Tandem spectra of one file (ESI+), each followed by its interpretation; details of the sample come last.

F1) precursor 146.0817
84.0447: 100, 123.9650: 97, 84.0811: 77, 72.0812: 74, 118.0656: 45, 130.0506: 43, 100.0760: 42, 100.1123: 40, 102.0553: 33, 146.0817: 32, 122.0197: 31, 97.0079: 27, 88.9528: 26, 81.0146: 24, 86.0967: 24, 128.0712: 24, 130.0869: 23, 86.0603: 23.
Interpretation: Fragments: 84.0811 C5H10N+, 84.0447 C4H6NO+. C6H12NO3+; most likely C6H11NO3 as [M+H]+. No structure assigned. Confidence 0.93. Retention time: 11 s.

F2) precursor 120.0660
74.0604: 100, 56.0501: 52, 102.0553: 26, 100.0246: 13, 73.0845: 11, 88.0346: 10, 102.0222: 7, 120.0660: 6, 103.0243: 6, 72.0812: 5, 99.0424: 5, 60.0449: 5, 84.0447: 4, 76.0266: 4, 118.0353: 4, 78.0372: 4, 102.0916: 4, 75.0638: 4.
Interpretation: Main product ions: 74.0604 C3H8NO+, 56.0501 C3H6N+. C4H10NO3+; most likely C4H9NO3 as [M+H]+. No structure assigned. Class: Carboxylic acids and derivatives. Confidence 0.95. Retention time: 15 s.
Candidates for C4H9NO3 [M+H]+, with the chance of each: threonine, CC(O)C(N)C(=O)O 0.15 | other 0.85

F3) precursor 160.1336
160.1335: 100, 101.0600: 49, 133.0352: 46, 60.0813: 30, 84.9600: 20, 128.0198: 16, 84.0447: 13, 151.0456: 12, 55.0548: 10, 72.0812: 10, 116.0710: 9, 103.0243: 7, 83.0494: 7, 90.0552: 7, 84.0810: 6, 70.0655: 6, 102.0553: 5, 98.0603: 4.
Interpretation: Fragments: 101.0600 C5H9O2+, 84.0447 C4H6NO+, 60.0813 C3H10N+. Composition C8H18NO2+; not identified further. Confidence 0.94. Retention time: 18 s.

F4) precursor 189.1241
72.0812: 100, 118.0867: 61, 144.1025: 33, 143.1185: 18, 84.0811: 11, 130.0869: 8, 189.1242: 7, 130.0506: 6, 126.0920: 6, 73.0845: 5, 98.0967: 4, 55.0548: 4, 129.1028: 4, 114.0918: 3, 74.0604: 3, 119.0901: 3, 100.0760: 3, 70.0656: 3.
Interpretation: Assigned ions: 144.1025 C7H14NO2+, 118.0867 C5H12NO2+, 72.0812 C4H10N+. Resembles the [M+H]+ spectrum of Gly-Val (CC(C)C(NC(=O)CN)C(=O)O, m/z 175.1077); the precursor differs by +CH2. (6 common, 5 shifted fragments) Formula C8H16N2O3, [M+H]+. The link is tentative. Retention time: 22 s.

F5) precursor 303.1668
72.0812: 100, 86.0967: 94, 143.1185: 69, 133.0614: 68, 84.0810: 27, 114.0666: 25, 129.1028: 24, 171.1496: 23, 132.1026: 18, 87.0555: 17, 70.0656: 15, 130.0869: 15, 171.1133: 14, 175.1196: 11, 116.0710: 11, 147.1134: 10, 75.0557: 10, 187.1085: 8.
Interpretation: Fragment formulas: 143.1185 C7H15N2O+, 133.0614 C4H9N2O3+, 114.0666 C4H8N3O+, 86.0967 C5H12N+, 84.0810 C5H10N+, 72.0812 C4H10N+. C12H23N4O5+; most likely C12H22N4O5 as [M+H]+. No structure assigned. Class: Polypeptides. Confidence 0.96. Retention time: 23 s.

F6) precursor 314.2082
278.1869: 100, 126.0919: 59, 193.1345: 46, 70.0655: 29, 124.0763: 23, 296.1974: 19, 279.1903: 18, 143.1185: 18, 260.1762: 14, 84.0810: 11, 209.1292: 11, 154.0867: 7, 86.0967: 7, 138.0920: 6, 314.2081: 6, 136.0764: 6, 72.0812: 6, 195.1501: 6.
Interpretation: Peaks explained: 278.1869 C15H24N3O2+, 126.0919 C7H12NO+. Best ion formula, uncertain: C15H28N3O4+. Confidence 0.88. Retention time: 23 s.

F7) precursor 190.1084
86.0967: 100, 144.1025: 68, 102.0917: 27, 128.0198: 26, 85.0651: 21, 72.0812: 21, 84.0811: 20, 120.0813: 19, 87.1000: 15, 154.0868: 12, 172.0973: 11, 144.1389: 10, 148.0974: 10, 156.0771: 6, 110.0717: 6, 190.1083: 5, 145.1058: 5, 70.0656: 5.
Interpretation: Peaks explained: 144.1025 C7H14NO2+, 86.0967 C5H12N+. Composition C8H16NO4+; not identified further. Class: Carboxylic acids and derivatives. Confidence 0.99. Retention time: 28 s.

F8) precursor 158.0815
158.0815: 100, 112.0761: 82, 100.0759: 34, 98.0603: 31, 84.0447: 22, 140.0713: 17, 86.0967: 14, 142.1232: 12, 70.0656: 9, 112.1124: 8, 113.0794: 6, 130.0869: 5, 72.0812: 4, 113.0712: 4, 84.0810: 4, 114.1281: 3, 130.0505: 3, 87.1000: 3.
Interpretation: Fragment formulas: 140.0713 C7H10NO2+, 112.0761 C6H10NO+, 100.0759 C5H10NO+, 98.0603 C5H8NO+, 86.0967 C5H12N+, 84.0447 C4H6NO+. C7H12NO3+; most likely C7H11NO3 as [M+H]+. No structure assigned. Confidence 0.81. Retention time: 33 s.
Candidates for C7H11NO3 [M+H]+, with the chance of each: 1-ethyl-5-oxopyrrolidine-2-carboxylic acid, CCN1C(=O)CCC1C(=O)O 0.15 | N-acetylproline, CC(=O)N1CCCC1C(=O)O 0.03 | other 0.82

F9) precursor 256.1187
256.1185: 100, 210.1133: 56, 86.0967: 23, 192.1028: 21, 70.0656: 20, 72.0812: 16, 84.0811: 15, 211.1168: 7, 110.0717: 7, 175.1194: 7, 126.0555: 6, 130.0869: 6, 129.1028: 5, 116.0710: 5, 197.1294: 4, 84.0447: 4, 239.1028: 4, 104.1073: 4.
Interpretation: Best ion formula, uncertain: C12H18NO5+. Confidence 0.70. Retention time: 34 s.

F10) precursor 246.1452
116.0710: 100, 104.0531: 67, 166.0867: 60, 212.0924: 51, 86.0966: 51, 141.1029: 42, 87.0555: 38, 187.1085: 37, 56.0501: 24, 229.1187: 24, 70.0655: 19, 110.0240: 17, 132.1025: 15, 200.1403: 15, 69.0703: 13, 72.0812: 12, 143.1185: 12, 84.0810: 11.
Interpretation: Fragment formulas: 187.1085 C8H15N2O3+, 166.0867 C9H12NO2+, 141.1029 C7H13N2O+, 116.0710 C5H10NO2+, 87.0555 C3H7N2O+, 86.0966 C5H12N+. C10H20N3O4+; most likely C10H19N3O4 as [M+H]+. No structure assigned. Class: Carboxylic acids and derivatives. Confidence 1.00. Retention time: 35 s.
Candidates for C10H19N3O4 [M+H]+, with the chance of each: Asparaginyl-Isoleucine, CCC(C)C(NC(=O)C(N)CC(N)=O)C(=O)O 0.07 | Asn-Leu, CC(C)CC(NC(=O)C(N)CC(N)=O)C(=O)O 0.05 | other 0.88

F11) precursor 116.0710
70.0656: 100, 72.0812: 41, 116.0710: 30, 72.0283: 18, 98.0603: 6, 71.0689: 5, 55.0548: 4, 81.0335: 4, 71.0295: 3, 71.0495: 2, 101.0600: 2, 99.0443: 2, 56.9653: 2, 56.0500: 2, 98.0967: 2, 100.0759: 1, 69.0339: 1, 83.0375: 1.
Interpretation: Assigned ions: 98.0603 C5H8NO+, 72.0812 C4H10N+, 70.0656 C4H8N+. Composition C5H10NO2+; not identified further. Class: Carboxylic acids and derivatives. Possibly formed in the source. Confidence 1.00. Co-elutes with F10, which gives this ion as a fragment: possibly formed in the source. Retention time: 35 s.

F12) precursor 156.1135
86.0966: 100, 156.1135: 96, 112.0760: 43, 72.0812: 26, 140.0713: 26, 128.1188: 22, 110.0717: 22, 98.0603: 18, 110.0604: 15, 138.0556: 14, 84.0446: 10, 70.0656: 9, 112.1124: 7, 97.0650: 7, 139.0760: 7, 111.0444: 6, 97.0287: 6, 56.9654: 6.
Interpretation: Fragment formulas: 112.0760 C6H10NO+, 86.0966 C5H12N+, 72.0812 C4H10N+. Composition C7H14N3O+; not identified further. Confidence 0.95. Retention time: 36 s.

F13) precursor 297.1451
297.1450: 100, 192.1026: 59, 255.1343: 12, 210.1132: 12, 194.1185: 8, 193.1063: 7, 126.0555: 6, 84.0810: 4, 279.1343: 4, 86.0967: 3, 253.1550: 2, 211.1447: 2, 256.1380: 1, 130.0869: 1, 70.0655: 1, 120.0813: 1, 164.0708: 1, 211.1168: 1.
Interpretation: Fragments: 255.1343 C12H19N2O4+, 210.1132 C11H16NO3+, 194.1185 C11H16NO2+, 192.1026 C11H14NO2+. C14H21N2O5+; most likely C14H20N2O5 as [M+H]+. No structure assigned. Class: Carboxylic acids and derivatives. Confidence 0.86. Retention time: 37 s.
Candidates for C14H20N2O5 [M+H]+, with the chance of each: CC(=O)NC(CCCCn1cc(O)c(=O)cc1C)C(=O)O (in silico) 0.10 | CC(=O)NC(CCCCn1ccc(=O)c(O)c1C)C(=O)O (in silico) 0.05 | CC(=O)NC(CCCCNCC(=O)c1ccco1)C(=O)O (in silico) 0.03 | other 0.82

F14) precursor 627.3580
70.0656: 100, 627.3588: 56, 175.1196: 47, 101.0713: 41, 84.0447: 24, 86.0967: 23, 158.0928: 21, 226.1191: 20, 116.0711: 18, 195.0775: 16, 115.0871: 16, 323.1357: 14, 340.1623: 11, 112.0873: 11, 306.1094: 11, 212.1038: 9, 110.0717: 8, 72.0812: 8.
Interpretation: Main product ions: 175.1196 C6H15N4O2+, 101.0713 C4H9N2O+, 84.0447 C4H6NO+, 70.0656 C4H8N+. C26H47N10O8+; most likely C26H46N10O8 as [M+H]+. No structure assigned. Class: Polypeptides. Confidence 0.99. Retention time: 39 s.

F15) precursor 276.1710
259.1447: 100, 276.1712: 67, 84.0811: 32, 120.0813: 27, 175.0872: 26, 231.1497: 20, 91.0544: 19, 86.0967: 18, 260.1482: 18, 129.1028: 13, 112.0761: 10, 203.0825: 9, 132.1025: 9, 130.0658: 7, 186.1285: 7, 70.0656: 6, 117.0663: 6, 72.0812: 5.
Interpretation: Peaks explained: 259.1447 C15H19N2O2+, 84.0811 C5H10N+. Composition C15H22N3O2+; not identified further. Class: Carboxylic acids and derivatives. Confidence 1.00. Retention time: 41 s.
Candidates for C15H21N3O2 [M+H]+, with the chance of each: 3-(4-aminobutyl)-6-benzylpiperazine-2,5-dione, NCCCCC1NC(=O)C(Cc2ccccc2)NC1=O 0.41 | other 0.59

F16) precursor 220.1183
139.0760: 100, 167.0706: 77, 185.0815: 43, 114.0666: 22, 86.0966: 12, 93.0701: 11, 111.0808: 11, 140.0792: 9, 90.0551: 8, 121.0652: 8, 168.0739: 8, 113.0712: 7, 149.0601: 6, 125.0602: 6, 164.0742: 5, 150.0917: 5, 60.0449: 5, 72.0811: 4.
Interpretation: Fragment formulas: 185.0815 C9H13O4+, 167.0706 C9H11O3+, 139.0760 C8H11O2+, 121.0652 C8H9O+, 111.0808 C7H11O+, 93.0701 C7H9+. C9H18NO5+; most likely C9H14O5 as [M+NH4]+. No structure assigned. Confidence 0.94. Retention time: 49 s.
Candidates for C9H14O5 [M+NH4]+, with the chance of each: 5-oxononanedioic acid, O=C(O)CCCC(=O)CCCC(=O)O 0.06 | 4-oxononanedioic acid, O=C(O)CCCCC(=O)CCC(=O)O 0.05 | other 0.89

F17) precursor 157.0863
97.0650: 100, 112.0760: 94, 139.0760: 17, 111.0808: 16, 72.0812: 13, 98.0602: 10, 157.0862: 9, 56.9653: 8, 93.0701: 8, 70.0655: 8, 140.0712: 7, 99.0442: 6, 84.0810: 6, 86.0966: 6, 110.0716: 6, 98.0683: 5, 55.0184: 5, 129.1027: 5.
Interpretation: Main product ions: 139.0760 C8H11O2+, 111.0808 C7H11O+, 97.0650 C6H9O+. Composition C8H13O3+; not identified further. Confidence 0.98. Retention time: 50 s.

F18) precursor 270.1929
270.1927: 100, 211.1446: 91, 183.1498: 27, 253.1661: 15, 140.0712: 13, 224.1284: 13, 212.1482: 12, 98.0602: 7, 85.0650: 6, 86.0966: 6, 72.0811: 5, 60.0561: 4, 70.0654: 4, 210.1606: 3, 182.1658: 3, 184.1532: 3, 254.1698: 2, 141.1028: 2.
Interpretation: Fragments: 211.1446 C11H19N2O2+, 183.1498 C10H19N2O+. C12H24N5O2+; most likely C12H23N5O2 as [M+H]+. No structure assigned. Class: Carboxylic acids and derivatives. Confidence 0.91. Retention time: 51 s.
Candidates for C12H23N5O2 [M+H]+, with the chance of each: cyclo(L-Leu-Arg), CC(C)CC1NC(=O)C(CCCNC(=N)N)NC1=O 0.45 | CCC(C)C1NC(=O)C(CCCNC(=N)N)NC1=O (in silico) 0.04 | other 0.51

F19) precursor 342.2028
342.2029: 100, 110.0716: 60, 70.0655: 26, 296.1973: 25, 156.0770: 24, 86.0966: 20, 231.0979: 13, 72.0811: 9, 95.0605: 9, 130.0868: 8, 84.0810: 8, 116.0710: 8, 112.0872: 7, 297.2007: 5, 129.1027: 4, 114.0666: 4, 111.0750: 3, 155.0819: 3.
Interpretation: Composition C16H28N3O5+; not identified further. Another ion of the same compound would help confirm this. Confidence 0.90. Retention time: 52 s.

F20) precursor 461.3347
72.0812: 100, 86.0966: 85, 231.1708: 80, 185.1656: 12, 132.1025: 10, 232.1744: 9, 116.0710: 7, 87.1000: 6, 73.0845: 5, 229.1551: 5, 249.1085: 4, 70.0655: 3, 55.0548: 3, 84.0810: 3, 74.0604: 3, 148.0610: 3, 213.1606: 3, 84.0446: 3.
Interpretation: Peaks explained: 231.1708 C11H23N2O3+, 185.1656 C10H21N2O+, 132.1025 C6H14NO2+, 116.0710 C5H10NO2+, 86.0966 C5H12N+, 72.0812 C4H10N+. Composition C22H45N4O6+; not identified further. Class: Carboxylic acids and derivatives. Confidence 0.98. Retention time: 54 s.

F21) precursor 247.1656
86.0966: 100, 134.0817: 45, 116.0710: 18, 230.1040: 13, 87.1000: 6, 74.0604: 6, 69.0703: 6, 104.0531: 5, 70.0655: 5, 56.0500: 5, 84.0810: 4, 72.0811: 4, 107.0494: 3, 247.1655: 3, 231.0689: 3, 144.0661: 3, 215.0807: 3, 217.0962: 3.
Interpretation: Fragment formulas: 134.0817 C5H12NO3+, 116.0710 C5H10NO2+, 86.0966 C5H12N+. Composition C11H23N2O4+; not identified further. Class: Carboxylic acids and derivatives. Confidence 1.00. Retention time: 55 s.

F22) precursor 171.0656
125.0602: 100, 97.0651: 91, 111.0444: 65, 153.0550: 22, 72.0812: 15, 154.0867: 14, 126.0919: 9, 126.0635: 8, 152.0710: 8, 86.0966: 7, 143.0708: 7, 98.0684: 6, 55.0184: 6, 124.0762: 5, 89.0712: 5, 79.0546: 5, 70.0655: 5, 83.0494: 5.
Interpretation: Assigned ions: 153.0550 C8H9O3+, 143.0708 C7H11O3+, 125.0602 C7H9O2+, 111.0444 C6H7O2+, 97.0651 C6H9O+, 55.0184 C3H3O+. C8H11O4+; most likely C8H10O4 as [M+H]+. No structure assigned. Confidence 0.91. Retention time: 57 s.

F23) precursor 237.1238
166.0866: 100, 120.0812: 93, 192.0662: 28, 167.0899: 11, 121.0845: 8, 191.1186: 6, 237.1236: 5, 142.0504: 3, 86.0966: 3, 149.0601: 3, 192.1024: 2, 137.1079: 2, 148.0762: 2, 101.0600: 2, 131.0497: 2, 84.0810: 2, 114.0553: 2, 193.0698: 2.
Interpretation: Composition C12H17N2O3+; not identified further. Class: Carboxylic acids and derivatives. Confidence 1.00. Retention time: 60 s.
Candidates for C12H16N2O3 [M+H]+, with the chance of each: Ala-phe, CC(N)C(=O)NC(Cc1ccccc1)C(=O)O 0.29 | 2-(ethylcarbamoylamino)-3-phenylpropanoic acid, CCNC(=O)NC(Cc1ccccc1)C(=O)O 0.08 | beta-Ala-Phe, NCCC(=O)NC(Cc1ccccc1)C(=O)O 0.03 | other 0.60

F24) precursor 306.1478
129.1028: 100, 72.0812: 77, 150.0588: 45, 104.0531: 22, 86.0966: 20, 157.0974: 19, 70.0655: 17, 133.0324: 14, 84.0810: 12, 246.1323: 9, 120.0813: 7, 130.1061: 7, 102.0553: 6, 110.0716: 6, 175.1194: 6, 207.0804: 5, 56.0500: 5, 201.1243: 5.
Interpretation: Main product ions: 157.0974 C7H13N2O2+, 150.0588 C5H12NO2S+, 129.1028 C6H13N2O+, 104.0531 C4H10NS+, 86.0966 C5H12N+, 72.0812 C4H10N+. C12H24N3O4S+; most likely C12H23N3O4S as [M+H]+. No structure assigned. Class: Carboxylic acids and derivatives. Confidence 0.98. Retention time: 61 s.
Candidates for C12H23N3O4S [M+H]+, with the chance of each: Val-Gly-Met, CSCCC(NC(=O)CNC(=O)C(N)C(C)C)C(=O)O 0.23 | Gly-Val-Met, CSCCC(NC(=O)C(NC(=O)CN)C(C)C)C(=O)O 0.10 | other 0.67

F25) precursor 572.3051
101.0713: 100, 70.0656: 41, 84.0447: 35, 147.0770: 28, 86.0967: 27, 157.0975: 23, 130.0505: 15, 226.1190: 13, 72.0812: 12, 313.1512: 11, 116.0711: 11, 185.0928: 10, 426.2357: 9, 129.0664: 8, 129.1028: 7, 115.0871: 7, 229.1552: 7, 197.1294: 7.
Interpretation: Assigned ions: 157.0975 C7H13N2O2+, 147.0770 C5H11N2O3+, 101.0713 C4H9N2O+, 86.0967 C5H12N+, 84.0447 C4H6NO+, 70.0656 C4H8N+. C24H42N7O9+; most likely C24H41N7O9 as [M+H]+. No structure assigned. Class: Polypeptides. Confidence 0.95. Retention time: 62 s.

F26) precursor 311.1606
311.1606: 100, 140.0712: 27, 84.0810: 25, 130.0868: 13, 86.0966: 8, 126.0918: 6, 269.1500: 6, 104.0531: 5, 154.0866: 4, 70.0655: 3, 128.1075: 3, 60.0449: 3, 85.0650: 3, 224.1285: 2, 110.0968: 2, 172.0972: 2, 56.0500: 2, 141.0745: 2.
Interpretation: C15H23N2O5+; most likely C15H22N2O5 as [M+H]+. No structure assigned. Class: Carboxylic acids and derivatives. Confidence 0.97. Retention time: 62 s.
Candidates for C15H22N2O5 [M+H]+, with the chance of each: COc1cn(CCCCC(NC(C)=O)C(=O)O)c(C)cc1=O (in silico) 0.07 | CCc1c(O)c(=O)ccn1CCCCC(NC(C)=O)C(=O)O (in silico) 0.03 | other 0.90

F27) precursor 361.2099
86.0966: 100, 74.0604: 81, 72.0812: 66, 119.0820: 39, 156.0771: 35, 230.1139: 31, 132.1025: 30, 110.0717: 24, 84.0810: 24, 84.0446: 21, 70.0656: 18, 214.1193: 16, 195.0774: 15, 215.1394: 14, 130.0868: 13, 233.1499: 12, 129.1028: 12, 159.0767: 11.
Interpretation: Fragment formulas: 119.0820 C4H11N2O2+, 86.0966 C5H12N+, 74.0604 C3H8NO+, 72.0812 C4H10N+. C15H29N4O6+; most likely C15H28N4O6 as [M+H]+. No structure assigned. Confidence 0.97. Retention time: 63 s.

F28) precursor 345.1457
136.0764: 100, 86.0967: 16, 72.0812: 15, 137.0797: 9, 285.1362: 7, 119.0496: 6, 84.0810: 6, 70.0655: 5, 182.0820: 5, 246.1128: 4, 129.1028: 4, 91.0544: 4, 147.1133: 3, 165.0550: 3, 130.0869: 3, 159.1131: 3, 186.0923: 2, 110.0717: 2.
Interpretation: Assigned ions: 136.0764 C8H10NO+, 86.0967 C5H12N+. Formula C18H20N2O5, ion [M+H]+. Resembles Tyr-Tyr (C(c1ccc(O)cc1)C(NC(=O)C(N)Cc1ccc(O)cc1)C(=O)O) but not peak for peak; possibly an isomer. Compound class: Carboxylic acids and derivatives. Retention time: 68 s.

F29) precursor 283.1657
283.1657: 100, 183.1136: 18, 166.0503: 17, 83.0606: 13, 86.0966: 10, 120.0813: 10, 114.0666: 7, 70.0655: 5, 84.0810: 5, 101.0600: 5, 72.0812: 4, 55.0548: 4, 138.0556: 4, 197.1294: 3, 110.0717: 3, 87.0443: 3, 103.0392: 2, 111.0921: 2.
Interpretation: Best ion formula, uncertain: C14H23N2O4+. Confidence 0.55. Retention time: 69 s.

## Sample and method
Species: Mus musculus
Acquired on: Q-Exactive
Preparation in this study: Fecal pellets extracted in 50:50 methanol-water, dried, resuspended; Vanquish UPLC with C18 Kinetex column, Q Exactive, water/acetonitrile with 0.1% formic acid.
Run details: material: feces
Study: assorted dataset
Repository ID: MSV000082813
